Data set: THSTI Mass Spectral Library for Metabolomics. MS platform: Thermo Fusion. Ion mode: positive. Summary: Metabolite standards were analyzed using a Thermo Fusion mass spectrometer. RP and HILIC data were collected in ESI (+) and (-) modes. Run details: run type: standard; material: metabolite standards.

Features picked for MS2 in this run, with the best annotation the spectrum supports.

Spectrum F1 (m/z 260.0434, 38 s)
80.0498|8 [C5H6N+]
81.0337|7 [C5H5O+]
84.0452|100 [C4H6NO+]
85.0287|27 [C4H5O2+]
86.0608|5 [C4H8NO+]
96.0446|18 [C5H6NO+]
97.0293|24 [C5H5O2+]
98.0609|49 [C5H8NO+]
99.0450|7 [C5H7O2+]
102.0552|6 [C4H8NO2+]
108.0446|14 [C6H6NO+]
109.0287|5 [C6H5O2+]
114.0552|11 [C5H8NO2+]
126.0560|27 [C6H8NO2+]
127.0401|6
140.0023|4
144.0657|21
162.0762|23 [C6H12NO4+ (H2O4S lost)]
166.0170|11 [C4H8NO4S+ (C2H6O4 lost)]
242.0327|6 [C6H12NO7S+ (H2O lost)]
Best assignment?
Ion C6H14NO8S+, likely [M+H]+ of C6H13NO8S; structure open. Estimated probability 0.91.

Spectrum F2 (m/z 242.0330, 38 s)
80.0497|9 [C5H6N+]
81.0342|6 [C5H5O+]
84.0451|100 [C4H6NO+]
85.0291|30 [C4H5O2+]
86.0608|9 [C4H8NO+]
96.0452|20 [C5H6NO+]
97.0292|26 [C5H5O2+]
98.0609|36 [C5H8NO+]
99.0448|5 [C5H7O2+]
102.0559|5 [C4H8NO2+]
108.0445|10 [C6H6NO+]
109.0293|5 [C6H5O2+]
114.0559|7 [C5H8NO2+]
126.0552|20 [C6H8NO2+]
127.0400|5 [C6H7O3+]
140.0016|6 [C2H6NO4S+]
144.0666|15 [C6H10NO3+ (H2O4S lost)]
162.0763|8 [C6H12NO4+ (SO3 lost)]
166.0170|11 [C4H8NO4S+ (C2H4O3 lost)]
What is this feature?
Composition C6H12NO7S+; not identified further. Estimated probability 1.00.

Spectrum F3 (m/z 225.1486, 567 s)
66.0504|2
79.0548|2 [C6H7+]
81.0705|3 [C6H9+]
95.0864|11 [C7H11+]
97.0553|2
97.0655|3 [C6H9O+]
109.0650|11 [C7H9O+]
109.1021|3 [C8H13+]
123.0813|3 [C8H11O+]
127.0759|2 [C7H11O2+ (C6H10O lost)]
151.0763|3 [C9H11O2+ (C4H10O lost)]
177.0919|3 [C11H13O2+ (C2H8O lost)]
195.1028|3
210.1249|13 [C12H18O3+•]
225.1486|100 [C13H21O3+ precursor]
Annotation?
Ion C13H21O3+, likely [M+H]+ of C13H20O3; structure open. Likely class: Pyrans. Estimated probability 0.98.

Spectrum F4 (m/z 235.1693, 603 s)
84.9599|8
123.0443|17 [C7H7O2+]
179.1068|100 [C11H15O2+ (*c1cc(C=O)cc(C(C)(C)C)c1O)]
180.1099|5
235.1695|62 [C15H23O2+ precursor]
What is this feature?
3,5-Ditert-butyl-4-hydroxybenzaldehyde, CC(C)(C)c1cc(C=O)cc(C(C)(C)C)c1O; C15H22O2, [M+H]+. No standard was run. Estimated probability 0.90.
Candidates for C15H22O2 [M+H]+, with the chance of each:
- 3,5-Ditert-butyl-4-hydroxybenzaldehyde, CC(C)(C)c1cc(C=O)cc(C(C)(C)C)c1O (90%)
- 3,5-Di-tert-butylsalicylaldehyde, CC(C)(C)c1cc(C=O)c(O)c(C(C)(C)C)c1 (5%)
- not listed (5%)

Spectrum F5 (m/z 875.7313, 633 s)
309.2036|8 [C16H30NaO4+]
449.3603|100 [C26H50NaO4+]
450.3632|12
Identity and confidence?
Composition C52H100NaO8+; not identified further. Estimated probability 0.97.

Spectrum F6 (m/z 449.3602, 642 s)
90.9768|2
309.2038|34 [C16H30NaO4+]
310.2076|3
449.3605|100 [C26H50NaO4+ precursor]
Identity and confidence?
Ion C26H50NaO4+, likely [M+Na]+ of C26H50O4; structure open. Estimated probability 0.99.
Candidates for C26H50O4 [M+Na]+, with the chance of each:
- bis(8-methylnonyl) hexanedioate, CC(C)CCCCCCCOC(=O)CCCCC(=O)OCCCCCCCC(C)C (24%)
- bis(2-propylheptyl) hexanedioate, CCCCCC(CCC)COC(=O)CCCCC(=O)OCC(CCC)CCCCC (13%)
- bis(2-ethyloctyl) hexanedioate, CCCCCCC(CC)COC(=O)CCCCC(=O)OCC(CC)CCCCCC (5%)
- bis(5-methyl-2-propan-2-ylhexyl) hexanedioate, CC(C)CCC(COC(=O)CCCCC(=O)OCC(CCC(C)C)C(C)C)C(C)C (4%)
- not listed (54%)

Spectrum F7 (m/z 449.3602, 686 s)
90.9774|8
102.1194|1
115.8479|1
119.0696|1 [C5H11O3+]
139.0889|2
158.9655|2
160.0785|1
198.9948|1
223.9702|1
309.2039|31 [C16H30NaO4+]
385.2568|2
385.3094|1
449.3604|100 [C26H50NaO4+ precursor]
Which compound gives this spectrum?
Ion C26H50NaO4+, likely [M+Na]+ of C26H50O4; structure open. Likely class: Fatty Acyls. Estimated probability 0.94.
Candidates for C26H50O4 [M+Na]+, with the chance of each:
- bis(8-methylnonyl) hexanedioate, CC(C)CCCCCCCOC(=O)CCCCC(=O)OCCCCCCCC(C)C (10%)
- didecyl hexanedioate, CCCCCCCCCCOC(=O)CCCCC(=O)OCCCCCCCCCC (4%)
- bis(2-propylheptyl) hexanedioate, CCCCCC(CCC)COC(=O)CCCCC(=O)OCC(CCC)CCCCC (3%)
- not listed (83%)
